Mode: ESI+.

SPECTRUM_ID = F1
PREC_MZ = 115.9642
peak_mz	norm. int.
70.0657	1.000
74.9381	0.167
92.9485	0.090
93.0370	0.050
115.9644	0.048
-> No annotation. Eluted at 106 s.

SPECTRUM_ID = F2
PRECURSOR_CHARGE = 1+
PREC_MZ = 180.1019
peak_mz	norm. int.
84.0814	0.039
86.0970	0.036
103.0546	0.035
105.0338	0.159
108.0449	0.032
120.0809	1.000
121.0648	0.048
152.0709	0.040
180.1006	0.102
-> Likely formula C10H13NO2 ([M+H]+, ion C10H14NO2+). (p = 0.97). Eluted at 118 s.
Annotated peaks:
  180.1006 C10H14NO2+ precursor
  121.0648 C8H9O+ (C2H5NO lost)
  120.0809 C8H10N+ (C2H4O2 lost)
  105.0338 C7H5O+ (C3H9NO lost)
Candidates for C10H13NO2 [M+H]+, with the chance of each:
  Methyl l-phenylalaninate, COC(=O)C(N)Cc1ccccc1, p=27%
  none of these, p=73%

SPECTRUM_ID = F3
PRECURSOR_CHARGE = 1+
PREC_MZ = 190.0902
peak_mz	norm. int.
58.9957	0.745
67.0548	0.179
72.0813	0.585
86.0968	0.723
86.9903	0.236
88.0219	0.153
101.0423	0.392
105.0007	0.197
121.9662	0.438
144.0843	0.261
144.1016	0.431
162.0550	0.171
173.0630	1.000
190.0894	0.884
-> Likely formula C8H15NO2S ([M+H]+, ion C8H16NO2S+). (p = 0.95). Eluted at 125 s.
Annotated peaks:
  190.0894 C8H16NO2S+ precursor
  173.0630 C8H13O2S+ (NH3 lost)
  144.1016 C7H14NO2+ (CH2S lost)
  144.0843 C7H14NS+ (CH2O2 lost)
  105.0007 C3H5O2S+ (C5H11N lost)
  101.0423 C5H9S+ (C3H7NO2 lost)
  88.0219 C3H6NS+ (C5H10O2 lost)
  86.9903 C3H3OS+ (C5H13NO lost)
  86.0968 C5H12N+ (C3H4O2S lost)
  72.0813 C4H10N+ (C4H6O2S lost)
  67.0548 C5H7+ (C3H9NO2S lost)
  58.9957 C2H3S+ (C6H13NO2 lost)
Candidates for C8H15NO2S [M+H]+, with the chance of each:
  2-(2-methylpropyl)-1,3-thiazolidine-4-carboxylic acid, CC(C)CC1NC(C(=O)O)CS1, p=35%
  2-butyl-1,3-thiazolidine-4-carboxylic acid, CCCCC1NC(C(=O)O)CS1, p=17%
  2-butan-2-yl-1,3-thiazolidine-4-carboxylic acid, CCC(C)C1NC(C(=O)O)CS1, p=3%
  none of these, p=45%

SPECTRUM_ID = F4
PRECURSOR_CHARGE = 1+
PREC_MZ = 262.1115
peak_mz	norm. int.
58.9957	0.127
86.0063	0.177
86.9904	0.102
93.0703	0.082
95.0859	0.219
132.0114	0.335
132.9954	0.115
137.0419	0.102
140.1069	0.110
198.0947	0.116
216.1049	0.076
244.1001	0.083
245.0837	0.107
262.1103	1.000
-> Likely formula C11H19NO4S ([M+H]+, ion C11H20NO4S+). Class: Carboxylic acids and derivatives. (p = 0.91). Eluted at 132 s.
Annotated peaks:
  262.1103 C11H20NO4S+ precursor
  245.0837 C11H17O4S+ (NH3 lost)
  244.1001 C11H18NO3S+ (H2O lost)
  216.1049 C10H18NO2S+ (CH2O2 lost)
  198.0947 C10H16NOS+ (CH2O2 + H2O lost)
  140.1069 C8H14NO+ (C3H6O3S lost)
  137.0419 C8H9S+ (C3H11NO4 lost)
  132.9954 C4H5O3S+ (C7H15NO lost)
  132.0114 C4H6NO2S+ (C7H14O2 lost)
  95.0859 C7H11+ (C4H9NO4S lost)
  93.0703 C7H9+ (C4H11NO4S lost)
  86.9904 C3H3OS+ (C8H17NO3 lost)
  86.0063 C3H4NS+ (C8H16O4 lost)
  58.9957 C2H3S+
Candidates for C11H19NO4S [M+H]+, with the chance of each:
  O=C(O)CCCCCCC1NC(C(=O)O)CS1 (in silico), p=18%
  none of these, p=82%

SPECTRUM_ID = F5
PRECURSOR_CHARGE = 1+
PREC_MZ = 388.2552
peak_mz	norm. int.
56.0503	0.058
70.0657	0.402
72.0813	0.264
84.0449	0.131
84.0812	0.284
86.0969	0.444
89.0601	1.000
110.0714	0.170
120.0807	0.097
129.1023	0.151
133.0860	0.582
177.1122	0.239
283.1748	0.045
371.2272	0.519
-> Composition C16H38NO9+; not identified further. (p = 0.99). Eluted at 133 s.
Annotated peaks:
  371.2272 C16H35O9+ (NH3 lost)
  283.1748 C12H27O7+ (C4H11NO2 lost)
  177.1122 C8H17O4+
  133.0860 C6H13O3+
  89.0601 C4H9O2+

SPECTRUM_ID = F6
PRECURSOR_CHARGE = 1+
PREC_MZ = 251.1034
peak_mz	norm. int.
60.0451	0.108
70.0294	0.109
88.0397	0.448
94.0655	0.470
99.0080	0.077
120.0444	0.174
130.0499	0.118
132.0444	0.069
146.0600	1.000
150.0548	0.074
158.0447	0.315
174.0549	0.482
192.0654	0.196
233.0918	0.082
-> Level 2: C12H14N2O4 | [M+H]+ | O=C(C)NC(CC(=O)c1ccccc1N)C(=O)O. Eluted at 136 s.
Annotated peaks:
  233.0918 C12H13N2O3+ (H2O lost)
  192.0654 C10H10NO3+ from *C(CC(=O)c1ccccc1N)C(=O)O
  174.0549 C10H8NO2+ (C2H7NO2 lost)
  158.0447 C6H8NO4+ from *C(=O)CC(NC(C)=O)C(=O)O
  150.0548 C8H8NO2+ (C4H7NO2 lost)
  146.0600 C9H8NO+ (C3H7NO3 lost)
  132.0444 C8H6NO+ (C4H9NO3 lost)
  130.0499 C5H8NO3+ from *CC(NC(C)=O)C(=O)O
  120.0444 C7H6NO+ from *C(=O)c1ccccc1N
  99.0080 C4H3O3+ (C8H12N2O lost)
  94.0655 C6H8N+ from *c1ccccc1N
  88.0397 C3H6NO2+ (C9H9NO2 lost)
  70.0294 C3H4NO+ (C9H11NO3 lost)
  60.0451 C2H6NO+ (C10H9NO3 lost)

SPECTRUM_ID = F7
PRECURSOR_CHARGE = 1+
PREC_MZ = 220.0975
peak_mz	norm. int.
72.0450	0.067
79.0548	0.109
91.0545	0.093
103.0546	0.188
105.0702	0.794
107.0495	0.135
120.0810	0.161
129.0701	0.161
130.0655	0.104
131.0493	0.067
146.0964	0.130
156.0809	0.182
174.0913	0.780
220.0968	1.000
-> Composition C12H14NO3+; not identified further. Class: Carboxylic acids and derivatives. (p = 0.99). Eluted at 141 s.
Annotated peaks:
  220.0968 C12H14NO3+ precursor
  174.0913 C11H12NO+ (CH2O2 lost)
  156.0809 C11H10N+ (CH2O2 + H2O lost)
  146.0964 C10H12N+ (C2H2O3 lost)
  131.0493 C9H7O+ (C3H7NO2 lost)
  130.0655 C9H8N+ (C3H6O3 lost)
  129.0701 C10H9+ (C2H5NO3 lost)
  120.0810 C8H10N+ (C4H4O3 lost)
  107.0495 C7H7O+ (C5H7NO2 lost)
  105.0702 C8H9+ (C4H5NO3 lost)
  103.0546 C8H7+ (C4H7NO3 lost)
  91.0545 C7H7+ (C5H7NO3 lost)
  79.0548 C6H7+ (C6H7NO3 lost)
  72.0450 C3H6NO+ (C9H8O2 lost)

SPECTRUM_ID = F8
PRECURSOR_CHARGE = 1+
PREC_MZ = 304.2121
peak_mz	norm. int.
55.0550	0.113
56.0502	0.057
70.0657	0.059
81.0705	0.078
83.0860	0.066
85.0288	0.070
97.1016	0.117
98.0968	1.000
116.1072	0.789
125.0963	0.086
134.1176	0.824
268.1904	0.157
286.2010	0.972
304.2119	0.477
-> Likely formula C15H29NO5 ([M+H]+, ion C15H30NO5+). (p = 0.96). Eluted at 141 s.
Annotated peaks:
  304.2119 C15H30NO5+ precursor
  286.2010 C15H28NO4+ (H2O lost)
  268.1904 C15H26NO3+ (2 H2O lost)
  134.1176 C6H16NO2+ (C9H14O3 lost)
  125.0963 C8H13O+ (C7H17NO4 lost)
  116.1072 C6H14NO+ (C9H16O4 lost)
  98.0968 C6H12N+
  97.1016 C7H13+
  85.0288 C4H5O2+
  83.0860 C6H11+
  81.0705 C6H9+
  70.0657 C4H8N+
  56.0502 C3H6N+
  55.0550 C4H7+
Candidates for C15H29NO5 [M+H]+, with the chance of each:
  CC(O)CN(CC(C)O)C(=O)CCCCCCCC(=O)O (in silico), p=21%
  none of these, p=79%

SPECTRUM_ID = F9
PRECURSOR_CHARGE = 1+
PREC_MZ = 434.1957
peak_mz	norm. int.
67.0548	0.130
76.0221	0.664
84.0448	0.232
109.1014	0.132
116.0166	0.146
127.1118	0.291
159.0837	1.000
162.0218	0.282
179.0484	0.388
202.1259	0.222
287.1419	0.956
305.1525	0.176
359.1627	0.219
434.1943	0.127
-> Likely formula C18H31N3O7S ([M+H]+, ion C18H32N3O7S+). (p = 0.97). Eluted at 142 s.
Annotated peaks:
  434.1943 C18H32N3O7S+ precursor
  359.1627 C16H27N2O5S+ (C2H5NO2 lost)
  305.1525 C13H25N2O4S+ (C5H7NO3 lost)
  287.1419 C13H23N2O3S+ (C5H9NO4 lost)
  202.1259 C10H20NOS+
  179.0484 C5H11N2O3S+
  162.0218 C5H8NO3S+
  159.0837 C8H15OS+
  127.1118 C8H15O+
  116.0166 C4H6NOS+
  109.1014 C8H13+
  84.0448 C4H6NO+
  76.0221 C2H6NS+
  67.0548 C5H7+
Candidates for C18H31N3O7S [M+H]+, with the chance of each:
  CCCCCC(=O)CCSCC(NC(=O)CCC(N)C(=O)O)C(=O)NCC(=O)O (in silico), p=21%
  none of these, p=79%

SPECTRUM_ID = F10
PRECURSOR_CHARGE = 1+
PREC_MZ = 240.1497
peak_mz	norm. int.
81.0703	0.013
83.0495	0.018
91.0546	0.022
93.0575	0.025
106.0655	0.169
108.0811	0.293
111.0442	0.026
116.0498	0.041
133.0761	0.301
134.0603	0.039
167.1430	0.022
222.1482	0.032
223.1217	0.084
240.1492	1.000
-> C15H17N3, seen as [M+H]+. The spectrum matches Ditolylguanidine, Cc1ccccc1N=C(N)Nc1ccccc1C (MSI level 2). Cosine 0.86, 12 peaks. Eluted at 143 s.
Annotated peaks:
  240.1492 C15H18N3+ precursor
  133.0761 C8H9N2+ from *C(N)=Nc1ccccc1C
  116.0498 C8H6N+ (C7H12N2 lost)
  108.0811 C7H10N+ from *Nc1ccccc1C
  106.0655 C7H8N+ from *Nc1ccccc1C
  91.0546 C7H7+ from *c1ccccc1C

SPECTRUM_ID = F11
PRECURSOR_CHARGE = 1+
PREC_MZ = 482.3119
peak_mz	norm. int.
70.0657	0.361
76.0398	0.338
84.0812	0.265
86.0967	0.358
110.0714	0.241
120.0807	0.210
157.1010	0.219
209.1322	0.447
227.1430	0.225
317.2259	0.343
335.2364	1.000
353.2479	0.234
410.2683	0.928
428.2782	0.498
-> Likely formula C26H43NO7 ([M+H]+, ion C26H44NO7+). Class: Steroids and steroid derivatives. (p = 0.95). Eluted at 144 s.
Annotated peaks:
  428.2782 C23H40O7+•
  410.2683 C26H36NO3+ (H8O4 lost)
  353.2479 C24H33O2+ (C2H11NO5 lost)
  335.2364 C24H31O+ (C2H13NO6 lost)
  317.2259 C24H29+ (C2H15NO7 lost)
  227.1430 C16H19O+
  209.1322 C16H17+
  157.1010 C12H13+
  120.0807 C8H10N+
  86.0967 C5H12N+
  84.0812 C5H10N+
  76.0398 C2H6NO2+
  70.0657 C4H8N+

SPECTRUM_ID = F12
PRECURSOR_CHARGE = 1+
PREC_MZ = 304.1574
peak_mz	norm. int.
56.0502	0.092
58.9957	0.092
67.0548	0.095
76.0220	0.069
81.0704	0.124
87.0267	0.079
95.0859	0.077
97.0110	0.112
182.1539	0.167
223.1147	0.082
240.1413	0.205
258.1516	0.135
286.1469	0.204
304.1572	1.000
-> Likely formula C14H25NO4S ([M+H]+, ion C14H26NO4S+). Class: Carboxylic acids and derivatives. (p = 0.97). Eluted at 145 s.
Annotated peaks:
  304.1572 C14H26NO4S+ precursor
  286.1469 C14H24NO3S+ (H2O lost)
  258.1516 C13H24NO2S+ (CH2O2 lost)
  240.1413 C13H22NOS+ (CH2O2 + H2O lost)
  223.1147 C13H19OS+ (CH7NO3 lost)
  182.1539 C11H20NO+ (C3H6O3S lost)
  97.0110 C5H5S+
  95.0859 C7H11+
  87.0267 C4H7S+
  81.0704 C6H9+
  76.0220 C2H6NS+
  67.0548 C5H7+
  58.9957 C2H3S+
  56.0502 C3H6N+
Candidates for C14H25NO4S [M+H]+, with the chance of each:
  O=C(O)CCCCCCCCCC1NC(C(=O)O)CS1 (in silico), p=15%
  none of these, p=85%

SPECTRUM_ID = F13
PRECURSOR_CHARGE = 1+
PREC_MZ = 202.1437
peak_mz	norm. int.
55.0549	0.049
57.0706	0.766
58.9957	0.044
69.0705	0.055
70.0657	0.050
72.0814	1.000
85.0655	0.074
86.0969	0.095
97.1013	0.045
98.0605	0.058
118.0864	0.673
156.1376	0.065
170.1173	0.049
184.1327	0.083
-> Likely formula C10H19NO3 ([M+H]+, ion C10H20NO3+). Class: Carboxylic acids and derivatives. (p = 0.97). Eluted at 145 s.
Annotated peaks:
  184.1327 C10H18NO2+ (H2O lost)
  170.1173 C9H16NO2+ (CH4O lost)
  118.0864 C5H12NO2+ (C5H8O lost)
  98.0605 C5H8NO+ (C5H12O2 lost)
  97.1013 C7H13+ (C3H7NO3 lost)
  86.0969 C5H12N+ (C5H8O3 lost)
  85.0655 C5H9O+ (C5H11NO2 lost)
  72.0814 C4H10N+ (C6H10O3 lost)
  70.0657 C4H8N+ (C6H12O3 lost)
  69.0705 C5H9+ (C5H11NO3 lost)
  57.0706 C4H9+ (C6H11NO3 lost)
  55.0549 C4H7+ (C6H13NO3 lost)
Candidates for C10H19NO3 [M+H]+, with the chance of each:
  3-methyl-2-(2-methylbutanoylamino)butanoic acid, CCC(C)C(=O)NC(C(=O)O)C(C)C (in silico), p=7%
  CC(C)CC(=O)NC(C(=O)O)C(C)C, p=4%
  none of these, p=89%

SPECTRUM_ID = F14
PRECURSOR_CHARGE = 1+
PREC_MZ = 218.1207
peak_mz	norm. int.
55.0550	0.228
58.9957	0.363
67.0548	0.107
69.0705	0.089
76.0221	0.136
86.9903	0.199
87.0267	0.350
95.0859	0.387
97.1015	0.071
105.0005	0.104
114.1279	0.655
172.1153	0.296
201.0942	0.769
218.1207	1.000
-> Likely formula C10H19NO2S ([M+H]+, ion C10H20NO2S+). Class: Carboxylic acids and derivatives. (p = 1.00). Eluted at 146 s.
Annotated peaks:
  218.1207 C10H20NO2S+ precursor
  201.0942 C10H17O2S+ (NH3 lost)
  172.1153 C9H18NS+ (CH2O2 lost)
  114.1279 C7H16N+ (C3H4O2S lost)
  105.0005 C3H5O2S+ (C7H15N lost)
  97.1015 C7H13+ (C3H7NO2S lost)
  95.0859 C7H11+ (C3H9NO2S lost)
  87.0267 C4H7S+ (C6H13NO2 lost)
  86.9903 C3H3OS+ (C7H17NO lost)
  76.0221 C2H6NS+ (C8H14O2 lost)
  69.0705 C5H9+ (C5H11NO2S lost)
  67.0548 C5H7+ (C5H13NO2S lost)
  58.9957 C2H3S+ (C8H17NO2 lost)
  55.0550 C4H7+ (C6H13NO2S lost)
Candidates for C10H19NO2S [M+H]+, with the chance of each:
  2-hexyl-1,3-thiazolidine-4-carboxylic acid, CCCCCCC1NC(C(=O)O)CS1, p=38%
  none of these, p=62%

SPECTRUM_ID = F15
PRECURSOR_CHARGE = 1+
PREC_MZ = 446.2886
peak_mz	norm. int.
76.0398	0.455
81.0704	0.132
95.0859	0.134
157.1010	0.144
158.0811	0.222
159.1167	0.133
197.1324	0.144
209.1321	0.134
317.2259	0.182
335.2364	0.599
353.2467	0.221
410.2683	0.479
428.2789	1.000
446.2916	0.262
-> Composition C26H40NO5+; not identified further. (p = 0.99). Eluted at 153 s.
Annotated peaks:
  446.2916 C26H40NO5+ precursor
  428.2789 C26H38NO4+ (H2O lost)
  410.2683 C26H36NO3+ (2 H2O lost)
  353.2467 C24H33O2+ (C2H7NO3 lost)
  335.2364 C24H31O+ (C2H9NO4 lost)
  317.2259 C24H29+ (C2H11NO5 lost)
  209.1321 C16H17+
  197.1324 C15H17+
  159.1167 C12H15+
  158.0811 C7H12NO3+
  157.1010 C12H13+
  95.0859 C7H11+
  81.0704 C6H9+
  76.0398 C2H6NO2+

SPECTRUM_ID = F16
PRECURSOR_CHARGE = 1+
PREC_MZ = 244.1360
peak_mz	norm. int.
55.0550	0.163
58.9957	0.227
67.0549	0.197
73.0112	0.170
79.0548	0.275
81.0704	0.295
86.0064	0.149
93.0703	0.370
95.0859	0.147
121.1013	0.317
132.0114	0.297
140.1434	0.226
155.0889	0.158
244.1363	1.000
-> Likely formula C12H21NO2S ([M+H]+, ion C12H22NO2S+). Class: Carboxylic acids and derivatives. (p = 0.85). Eluted at 153 s.
Annotated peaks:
  244.1363 C12H22NO2S+ precursor
  155.0889 C9H15S+ (C3H7NO2 lost)
  140.1434 C9H18N+ (C3H4O2S lost)
  132.0114 C4H6NO2S+ (C8H16 lost)
  121.1013 C9H13+ (C3H9NO2S lost)
  95.0859 C7H11+ (C5H11NO2S lost)
  93.0703 C7H9+ (C5H13NO2S lost)
  86.0064 C3H4NS+ (C9H18O2 lost)
  81.0704 C6H9+ (C6H13NO2S lost)
  79.0548 C6H7+ (C6H15NO2S lost)
  73.0112 C3H5S+ (C9H17NO2 lost)
  67.0549 C5H7+ (C7H15NO2S lost)
  58.9957 C2H3S+ (C10H19NO2 lost)
  55.0550 C4H7+ (C8H15NO2S lost)
Candidates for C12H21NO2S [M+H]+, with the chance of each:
  CCCCCC=CCC1NC(C(=O)O)CS1 (in silico), p=17%
  CC(C)=CCCC(C)C1NC(C(=O)O)CS1, p=4%
  none of these, p=79%

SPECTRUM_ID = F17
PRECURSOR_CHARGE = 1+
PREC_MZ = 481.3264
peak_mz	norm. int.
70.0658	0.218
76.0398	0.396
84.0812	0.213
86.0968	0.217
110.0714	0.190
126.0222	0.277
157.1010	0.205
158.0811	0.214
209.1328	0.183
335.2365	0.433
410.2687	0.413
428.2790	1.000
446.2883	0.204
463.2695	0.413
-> Composition C26H45N2O6+; not identified further. This ion alone may not settle the call. (p = 0.98). Eluted at 153 s.
Annotated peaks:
  428.2790 C26H38NO4+ (2 H2O + NH3 lost)
  410.2687 C26H36NO3+ (H9NO3 lost)
  335.2365 C24H31O+ (C2H14N2O5 lost)
  209.1328 C16H17+
  158.0811 C7H12NO3+
  157.1010 C12H13+
  86.0968 C5H12N+
  84.0812 C5H10N+
  76.0398 C2H6NO2+
  70.0658 C4H8N+

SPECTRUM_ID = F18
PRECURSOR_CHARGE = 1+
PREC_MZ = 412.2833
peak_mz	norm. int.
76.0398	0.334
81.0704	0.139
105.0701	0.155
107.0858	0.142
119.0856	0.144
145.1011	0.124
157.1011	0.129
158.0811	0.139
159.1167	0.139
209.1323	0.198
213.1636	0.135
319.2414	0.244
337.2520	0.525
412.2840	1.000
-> Composition C26H38NO3+; not identified further. Class: Steroids and steroid derivatives. (p = 0.99). Eluted at 155 s.
Annotated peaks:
  412.2840 C26H38NO3+ precursor
  337.2520 C24H33O+ (C2H5NO2 lost)
  319.2414 C24H31+ (C2H7NO3 lost)
  213.1636 C16H21+ (C10H17NO3 lost)
  209.1323 C16H17+
  159.1167 C12H15+
  158.0811 C7H12NO3+
  157.1011 C12H13+
  145.1011 C11H13+
  119.0856 C9H11+
  107.0858 C8H11+
  105.0701 C8H9+
  81.0704 C6H9+
  76.0398 C2H6NO2+

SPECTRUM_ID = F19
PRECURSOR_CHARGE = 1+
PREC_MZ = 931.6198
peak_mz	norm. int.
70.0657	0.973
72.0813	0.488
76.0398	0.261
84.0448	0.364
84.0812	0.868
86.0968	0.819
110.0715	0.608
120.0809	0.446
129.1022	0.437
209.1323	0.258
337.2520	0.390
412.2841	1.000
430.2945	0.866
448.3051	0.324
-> Composition C52H87N2O12+; not identified further. Class: Steroids and steroid derivatives. This ion alone may not settle the call. (p = 0.90). Eluted at 155 s.
Annotated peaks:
  448.3051 C26H42NO5+
  430.2945 C26H40NO4+
  412.2841 C26H38NO3+
  337.2520 C24H33O+
  209.1323 C16H17+
  129.1022 C6H13N2O+
  120.0809 C8H10N+
  86.0968 C5H12N+
  84.0812 C5H10N+
  84.0448 C4H6NO+
  76.0398 C2H6NO2+
  72.0813 C4H10N+
  70.0657 C4H8N+

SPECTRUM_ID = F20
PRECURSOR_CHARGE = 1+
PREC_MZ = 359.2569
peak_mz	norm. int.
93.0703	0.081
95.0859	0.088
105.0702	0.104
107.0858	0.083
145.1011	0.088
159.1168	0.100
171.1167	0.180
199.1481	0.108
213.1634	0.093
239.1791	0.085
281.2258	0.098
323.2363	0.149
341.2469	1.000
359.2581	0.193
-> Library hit: CC(CC(=O)O)C1CCC2C3C(O)CC4CC(O)CCC4(C)C3CC(O)C12C; C23H38O5; [M+H-2H2O]+. Eluted at 156 s.
Annotated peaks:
  359.2581 C23H35O3+ precursor
  341.2469 C23H33O2+ (H2O lost)
  323.2363 C23H31O+ (2 H2O lost)
  281.2258 C21H29+ (C2H6O3 lost)
  239.1791 C18H23+ (C5H12O3 lost)
  213.1634 C16H21+ (C7H14O3 lost)
  199.1481 C15H19+ (C8H16O3 lost)
  171.1167 C13H15+ (C10H20O3 lost)
  159.1168 C12H15+
  145.1011 C11H13+
  107.0858 C8H11+
  105.0702 C8H9+

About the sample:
Source: Golden Syrian hamster
Instrument: Q Exactive Plus
Sample metadata: treatment: no antibiotics; health: infected with Leishmania donovani; method: C8 column, positive mode, Q Exactive Plus; material: gut
Project: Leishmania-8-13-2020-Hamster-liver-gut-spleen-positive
